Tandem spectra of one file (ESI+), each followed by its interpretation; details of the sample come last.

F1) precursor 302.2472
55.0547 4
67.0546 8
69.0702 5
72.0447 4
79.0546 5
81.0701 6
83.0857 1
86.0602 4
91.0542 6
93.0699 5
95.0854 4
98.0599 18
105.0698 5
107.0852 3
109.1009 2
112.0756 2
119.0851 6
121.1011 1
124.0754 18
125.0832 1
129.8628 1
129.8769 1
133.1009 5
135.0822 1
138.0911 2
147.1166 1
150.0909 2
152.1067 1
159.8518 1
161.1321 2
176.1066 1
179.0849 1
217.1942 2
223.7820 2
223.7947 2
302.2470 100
Fragment formulas: 124.0754 C7H10NO+, 98.0599 C5H8NO+. Composition C20H32NO+; not identified further. It comes off at 13.1 min.

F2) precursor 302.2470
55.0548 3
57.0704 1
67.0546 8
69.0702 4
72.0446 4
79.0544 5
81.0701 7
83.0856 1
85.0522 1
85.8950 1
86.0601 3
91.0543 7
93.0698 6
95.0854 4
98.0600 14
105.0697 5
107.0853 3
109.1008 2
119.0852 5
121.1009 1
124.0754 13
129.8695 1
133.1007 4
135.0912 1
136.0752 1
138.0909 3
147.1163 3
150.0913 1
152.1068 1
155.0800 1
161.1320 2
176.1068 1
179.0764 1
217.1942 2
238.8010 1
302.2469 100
Peaks explained: 124.0754 C7H10NO+, 98.0600 C5H8NO+. Composition C20H32NO+; not identified further. It comes off at 13.2 min.

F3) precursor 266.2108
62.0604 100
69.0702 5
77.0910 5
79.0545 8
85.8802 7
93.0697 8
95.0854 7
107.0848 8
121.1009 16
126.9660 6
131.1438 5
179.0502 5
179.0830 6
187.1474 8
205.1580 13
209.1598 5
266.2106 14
Fragment formulas: 205.1580 C14H21O+, 121.1009 C9H13+, 107.0848 C8H11+, 62.0604 C2H8NO+. Lipid: NAE 14:3 (C16H27NO2, [M+H]+). It comes off at 13.2 min.

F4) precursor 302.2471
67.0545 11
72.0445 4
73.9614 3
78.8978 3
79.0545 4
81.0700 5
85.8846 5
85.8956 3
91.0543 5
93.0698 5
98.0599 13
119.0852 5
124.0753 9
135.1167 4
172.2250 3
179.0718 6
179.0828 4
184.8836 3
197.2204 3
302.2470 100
Fragment formulas: 98.0599 C5H8NO+, 67.0545 C5H7+. Composition C20H32NO+; not identified further. It comes off at 13.2 min.
Candidates for C20H31NO [M+H]+, with the chance of each: 0.30 CON=C1CCC2(C)C(CCC3C4CC=CC4(C)CCC32)C1 | 0.70 other

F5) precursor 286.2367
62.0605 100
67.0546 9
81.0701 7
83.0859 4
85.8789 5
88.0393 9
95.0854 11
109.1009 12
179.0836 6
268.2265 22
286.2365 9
Peaks explained: 268.2265 C16H30NO2+, 109.1009 C8H13+, 95.0854 C7H11+, 88.0393 C3H6NO2+, 67.0546 C5H7+, 62.0605 C2H8NO+. Likely formula C16H31NO3 ([M+H]+, ion C16H32NO3+). Class: Organonitrogen compounds. It comes off at 13.2 min.

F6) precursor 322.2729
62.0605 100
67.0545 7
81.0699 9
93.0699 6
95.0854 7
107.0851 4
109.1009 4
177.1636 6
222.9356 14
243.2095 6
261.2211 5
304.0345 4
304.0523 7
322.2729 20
Fragment formulas: 81.0699 C6H9+, 62.0605 C2H8NO+. Lipid: NAE 18:3 (C20H35NO2, [M+H]+). It comes off at 13.3 min.

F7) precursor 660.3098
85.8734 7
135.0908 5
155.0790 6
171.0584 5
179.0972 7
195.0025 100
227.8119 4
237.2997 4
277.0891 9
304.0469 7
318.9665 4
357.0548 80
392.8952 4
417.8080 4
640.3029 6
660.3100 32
Not annotated. It comes off at 13.3 min.

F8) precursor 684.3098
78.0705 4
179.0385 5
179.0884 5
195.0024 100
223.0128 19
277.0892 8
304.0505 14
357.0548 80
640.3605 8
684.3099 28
Unassigned. It comes off at 13.3 min.

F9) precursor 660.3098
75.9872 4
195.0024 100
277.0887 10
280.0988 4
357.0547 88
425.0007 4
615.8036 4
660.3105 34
Unknown. It comes off at 13.4 min.

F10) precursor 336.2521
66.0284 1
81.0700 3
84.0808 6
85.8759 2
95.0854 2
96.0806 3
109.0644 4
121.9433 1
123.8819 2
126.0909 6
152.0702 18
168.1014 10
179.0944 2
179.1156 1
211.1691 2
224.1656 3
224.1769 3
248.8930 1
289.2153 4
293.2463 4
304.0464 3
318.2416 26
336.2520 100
Assigned ions: 318.2416 C20H32NO2+, 168.1014 C9H14NO2+, 152.0702 C8H10NO2+. Likely formula C20H33NO3 ([M+H]+, ion C20H34NO3+). It comes off at 13.4 min.

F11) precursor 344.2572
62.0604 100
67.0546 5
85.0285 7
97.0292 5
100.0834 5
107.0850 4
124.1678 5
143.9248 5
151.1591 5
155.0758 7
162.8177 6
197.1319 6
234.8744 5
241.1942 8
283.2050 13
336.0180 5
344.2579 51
Assigned ions: 283.2050 C20H27O+, 241.1942 C18H25+, 85.0285 C4H5O2+, 62.0604 C2H8NO+. Level 3: NAE 20:6 | C22H33NO2 | [M+H]+. It comes off at 13.4 min.

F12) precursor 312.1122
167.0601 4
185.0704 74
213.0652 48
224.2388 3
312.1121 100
Peaks explained: 185.0704 C11H9N2O+, 167.0601 C11H7N2+. Likely formula C20H13N3O ([M+H]+, ion C20H14N3O+). It comes off at 13.4 min.
Candidates for C20H13N3O [M+H]+, with the chance of each: 0.16 (1H-Indol-3-yl)(9H-pyrido[3,4-b]indol-1-yl)methanone, O=C(c1c[nH]c2ccccc12)c1nccc2c1[nH]c1ccccc12 | 0.10 Marinoquinoline F, O=C(c1c[nH]c2ccccc12)c1nc2ccccc2c2cc[nH]c12 | 0.74 other

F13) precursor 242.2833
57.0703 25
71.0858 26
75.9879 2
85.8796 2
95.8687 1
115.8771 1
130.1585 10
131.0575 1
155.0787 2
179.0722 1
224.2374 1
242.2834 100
Peaks explained: 130.1585 C8H20N+, 71.0858 C5H11+, 57.0703 C4H9+. Composition C16H36N+; not identified further. It comes off at 13.4 min.

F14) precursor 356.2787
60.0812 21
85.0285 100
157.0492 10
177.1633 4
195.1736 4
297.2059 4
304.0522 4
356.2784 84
Assigned ions: 157.0492 C7H9O4+, 85.0285 C4H5O2+, 60.0812 C3H10N+. acylcarnitine; CAR 13:1; C20H37NO4; [M+H]+. The chain is known only by its carbons and double bonds. It comes off at 13.6 min.

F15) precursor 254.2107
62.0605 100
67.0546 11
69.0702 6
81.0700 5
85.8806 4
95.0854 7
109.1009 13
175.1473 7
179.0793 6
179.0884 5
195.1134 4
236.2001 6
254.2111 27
Fragment formulas: 109.1009 C8H13+, 67.0546 C5H7+, 62.0605 C2H8NO+. N-acylethanolamine; NAE 13:2; C15H27NO2; [M+H]+. It comes off at 13.6 min.

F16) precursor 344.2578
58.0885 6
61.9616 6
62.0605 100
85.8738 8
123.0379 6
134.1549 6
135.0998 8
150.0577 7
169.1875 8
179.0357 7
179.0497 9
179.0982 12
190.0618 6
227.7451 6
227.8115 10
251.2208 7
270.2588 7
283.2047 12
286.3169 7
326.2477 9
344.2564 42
Assigned ions: 326.2477 C22H32NO+, 283.2047 C20H27O+, 62.0605 C2H8NO+. [M+H]+ of NAE 20:6, C22H33NO2 (rule-based lipid annotation). It comes off at 13.6 min.

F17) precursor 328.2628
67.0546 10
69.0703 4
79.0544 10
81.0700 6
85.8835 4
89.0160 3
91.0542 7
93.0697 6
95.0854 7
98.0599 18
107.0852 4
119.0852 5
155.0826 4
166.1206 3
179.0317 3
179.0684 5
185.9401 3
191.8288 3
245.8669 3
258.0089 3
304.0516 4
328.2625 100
Assigned ions: 98.0599 C5H8NO+, 67.0546 C5H7+. Composition C22H34NO+; not identified further. It comes off at 13.6 min.

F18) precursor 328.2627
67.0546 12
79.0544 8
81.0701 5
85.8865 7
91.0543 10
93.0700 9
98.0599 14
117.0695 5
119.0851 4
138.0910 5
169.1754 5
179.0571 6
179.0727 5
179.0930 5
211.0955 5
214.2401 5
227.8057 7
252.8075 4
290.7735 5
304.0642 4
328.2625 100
Assigned ions: 98.0599 C5H8NO+, 93.0700 C7H9+, 91.0543 C7H7+, 67.0546 C5H7+. Composition C22H34NO+; not identified further. It comes off at 13.7 min.

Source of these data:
Run details: method: positive ionization, MS/MS, C18 HPLC-HRMS; run type: pooled QC
Title: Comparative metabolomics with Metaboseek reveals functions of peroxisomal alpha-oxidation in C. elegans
Keywords: metabolomics, C. elegans, alpha-oxidation, beta-oxidation, peroxisome, comparative
